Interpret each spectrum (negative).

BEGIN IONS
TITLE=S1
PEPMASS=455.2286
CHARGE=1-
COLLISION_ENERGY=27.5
59.0138 100 C2H3O2-
71.0138 35 C3H3O2-
73.0294 18 C3H5O2-
83.0138 7 C4H3O2-
85.0295 10 C4H5O2-
89.0244 23 C3H5O3-
101.0244 29 C4H5O3-
113.0245 12 C5H5O3-
119.0350 9 C4H7O4-
455.2285 59 precursor
END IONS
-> Likely formula C23H36O9 ([M-H]-, ion C23H35O9-). Estimated probability 0.98.

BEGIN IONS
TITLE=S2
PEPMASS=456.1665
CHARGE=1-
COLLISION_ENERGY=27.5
59.0138 72 C2H3O2-
71.0138 14 C3H3O2-
85.0296 7 C4H5O2-
89.0244 10 C3H5O3-
101.0246 10 C4H5O3-
113.0245 7 C5H5O3-
356.1875 11 C21H26NO4- loss of C3O4
384.1815 100 C22H26NO5- loss of C2O3
385.1853 10
412.1759 7
END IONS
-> Ion formula probably C24H26NO8-. Estimated probability 0.82.

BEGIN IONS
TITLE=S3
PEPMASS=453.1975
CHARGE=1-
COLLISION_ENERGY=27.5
59.0138 100 C2H3O2-
61.9883 6
71.0138 23 C3H3O2-
85.0296 11 C4H5O2-
101.0244 5 C4H5O3-
125.0245 8 C6H5O3-
175.0978 6 C8H15O4-
229.1084 5 C11H17O5-
291.1458 6 C13H23O7-
333.1554 12 C15H25O8-
END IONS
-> Ion formula probably C19H33O12-. Estimated probability 0.65.

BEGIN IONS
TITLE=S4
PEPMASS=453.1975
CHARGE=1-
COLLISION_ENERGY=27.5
59.0138 41 C2H3O2-
61.9883 23
71.0138 25 C3H3O2-
73.0294 14 C3H5O2-
85.0295 15 C4H5O2-
101.0244 28 C4H5O3-
113.0245 14 C5H5O3-
161.0456 12 C6H9O5-
261.1339 32
393.1764 100 C17H29O10- loss of C2H4O2
END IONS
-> Ion formula C19H33O12-; adduct and structure open. Estimated probability 1.00.

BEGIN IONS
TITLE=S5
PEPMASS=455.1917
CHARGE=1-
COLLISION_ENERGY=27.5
59.0138 100 C2H3O2-
71.0138 11 C3H3O2-
85.0295 4
89.0244 15 C3H5O3-
101.0244 7 C4H5O3-
113.0245 4 C5H5O3-
119.0351 5 C4H7O4-
161.0456 5 C6H9O5-
179.0560 2
395.1923 6
END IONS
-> Ion formula C22H31O10-; adduct and structure open. Estimated probability 0.99.
Ranked candidates for C20H28O8 [M+CH3COO]-: Lobetyolin, CC=CC#CC#CC(O)C(C=CCCCO)OC1OC(CO)C(O)C(O)C1O (0.10); Cc1cc2c(c(C)c1CCO)C(=O)C(C)C2OC1OC(CO)C(O)C(O)C1O (0.09); Pteroside C, Cc1cc2c(c(C)c1CCOC1OC(CO)C(O)C(O)C1O)C(=O)C(C)C2O (0.05); OCCC(O)CCC=CC#CC#CC=CCOC1OC(CO)C(O)C(O)C1O (0.03); not listed (0.73)

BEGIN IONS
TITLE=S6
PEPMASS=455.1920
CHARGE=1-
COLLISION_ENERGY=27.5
59.0138 100 C2H3O2-
71.0138 9 C3H3O2-
85.0295 3
89.0244 10 C3H5O3-
101.0243 5 C4H5O3-
113.0246 3
119.0349 4
161.0454 5 C6H9O5-
395.1933 3
END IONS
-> Ion formula C22H31O10-; adduct and structure open. Estimated probability 0.99.
Ranked candidates for C20H28O8 [M+CH3COO]-: Lobetyolin, CC=CC#CC#CC(O)C(C=CCCCO)OC1OC(CO)C(O)C(O)C1O (0.10); Cc1cc2c(c(C)c1CCO)C(=O)C(C)C2OC1OC(CO)C(O)C(O)C1O (0.09); Pteroside C, Cc1cc2c(c(C)c1CCOC1OC(CO)C(O)C(O)C1O)C(=O)C(C)C2O (0.05); OCCC(O)CCC=CC#CC#CC=CCOC1OC(CO)C(O)C(O)C1O (0.03); not listed (0.73)

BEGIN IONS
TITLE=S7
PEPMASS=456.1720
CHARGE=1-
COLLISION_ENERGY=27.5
59.0138 45 C2H3O2-
71.0138 32 C3H3O2-
89.0244 52 C3H5O3-
101.0244 18 C4H5O3-
113.0245 13 C5H5O3-
114.0560 24 C5H8NO2-
119.0349 18 C4H7O4-
179.0561 20 C6H11O6-
341.1086 100 C12H21O11-
342.1124 5
END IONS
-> Ion formula C17H30NO13-; adduct and structure open. Estimated probability 0.97.

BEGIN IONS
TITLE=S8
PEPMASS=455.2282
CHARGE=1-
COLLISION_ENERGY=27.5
59.0138 100 C2H3O2-
71.0138 32 C3H3O2-
73.0294 14 C3H5O2-
85.0295 22 C4H5O2-
101.0244 24 C4H5O3-
113.0245 15 C5H5O3-
251.1646 12
395.2072 51 C21H31O7- loss of C2H4O2
413.2175 37
455.2291 41 precursor
END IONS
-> Ion formula C23H35O9-; adduct and structure open. Estimated probability 1.00.

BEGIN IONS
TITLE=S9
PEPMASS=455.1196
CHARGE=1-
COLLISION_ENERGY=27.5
78.9591 19
96.9696 24
175.0399 23 C10H7O3-
190.0636 20 C11H10O3-•
249.0767 34 C13H13O5-
275.0562 100 C14H11O6-
305.0667 39 C15H13O7-
335.0774 94 C16H15O8-
365.0879 30 C17H17O9- loss of C3H6O3
455.1200 71 precursor
END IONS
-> Likely formula C20H24O12 ([M-H]-, ion C20H23O12-). Estimated probability 0.97.

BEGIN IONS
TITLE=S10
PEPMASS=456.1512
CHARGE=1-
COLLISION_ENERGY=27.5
123.0453 13 C7H7O2-
126.0561 9 C6H8NO2-
149.0608 33 C9H9O2-
167.0349 18 C8H7O4-
175.0764 11 C11H11O2-
206.1186 33 C12H16NO2-
232.0978 17 C13H14NO3-
329.0878 17 C14H17O9-
355.1034 14 C16H19O9-
456.1510 100 precursor
END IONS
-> Likely formula C20H27NO11 ([M-H]-, ion C20H26NO11-). Estimated probability 0.98.

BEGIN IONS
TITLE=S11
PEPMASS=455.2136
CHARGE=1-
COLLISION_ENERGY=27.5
59.0138 72 C2H3O2-
71.0138 27 C3H3O2-
73.0295 14 C3H5O2-
85.0296 19 C4H5O2-
101.0245 43 C4H5O3-
113.0246 15 C5H5O3-
161.0457 12 C6H9O5-
179.0348 12 C9H7O4-
249.1344 61 C11H21O6-
395.1924 100 C17H31O10- loss of C2H4O2
END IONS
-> Ion formula C19H35O12-; adduct and structure open. Likely class: Fatty Acyls. Estimated probability 0.99.

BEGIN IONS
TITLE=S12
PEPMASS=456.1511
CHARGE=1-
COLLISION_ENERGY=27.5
123.0452 12 C7H7O2-
149.0609 30 C9H9O2-
167.0349 17 C8H7O4-
175.0764 10 C11H11O2-
206.1186 29 C12H16NO2-
232.0979 16 C13H14NO3-
250.1082 8 C13H16NO4-
329.0877 15 C14H17O9-
355.1031 12
456.1512 100 precursor
END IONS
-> Likely formula C20H27NO11 ([M-H]-, ion C20H26NO11-). Estimated probability 0.98.

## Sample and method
Source given for the study: Zanthoxylum armatum
Acquired on: Q Exactive
Dataset: Reference metabolome of Zanthoxylum armatum, several tissues, redundant spectra removed
